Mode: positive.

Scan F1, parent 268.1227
268.1226 100 C11H18N5OS+ (precursor)
194.0495 99 C7H8N5S+ (loss of C4H10O)
250.1121 43 C11H16N5S+ (loss of H2O)
182.0495 38 C6H8N5S+ (loss of C5H10O)
Assignment: Ion C11H18N5OS+, likely [M+H]+ of C11H17N5OS; structure open. RT 4.6 min.
Chance of each structure for C11H17N5OS [M+H]+: 0.10 CSc1nc(NCCC(C)(C)O)c2[nH]cnc2n1 (in silico); 0.90 something else

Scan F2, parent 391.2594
149.0234 100 C8H5O3+
391.2597 39 C22H35N2O4+ (precursor)
235.1806 33 C14H23N2O+
167.0339 10 C8H7O4+
111.0804 9 C7H11O+
Assignment: Ion formula probably C22H35N2O4+. RT 4.7 min.

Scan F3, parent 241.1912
241.1913 100 C13H25N2O2+ (precursor)
224.1647 21 C13H22NO2+ (loss of NH3)
180.1384 18 C11H18NO+ (loss of C2H7NO)
223.1805 12 C13H23N2O+ (loss of H2O)
199.9964 3
124.0758 2 C7H10NO+
193.1698 2 C12H21N2+ (loss of CH4O2)
110.0600 2 C6H8NO+
107.0855 2 C8H11+
218.0073 2
163.1124 2 C11H15O+ (loss of C2H10N2O)
145.1009 1 C11H13+ (loss of C2H12N2O2)
223.1328 1
209.1085 1
126.0917 1 C7H12NO+
93.0696 1 C7H9+
205.1227 1
144.1845 1
121.1010 1 C9H13+
81.0700 1 C6H9+
165.0911 1
95.0857 1 C7H11+
123.0798 1 C8H11O+
Assignment: The ion is C13H25N2O2+. RT 4.8 min.

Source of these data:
Source given for the study: environmental samples
Mass spectrometer: Q Exactive
Preparation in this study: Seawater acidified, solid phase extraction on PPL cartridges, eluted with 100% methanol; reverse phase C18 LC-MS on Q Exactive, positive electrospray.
Extract: solid phase extraction (PPL), methanol
Setting: oxycline
Material: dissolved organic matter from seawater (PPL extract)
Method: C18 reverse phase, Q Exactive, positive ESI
Study: Lab ETNP 2017 and 2018
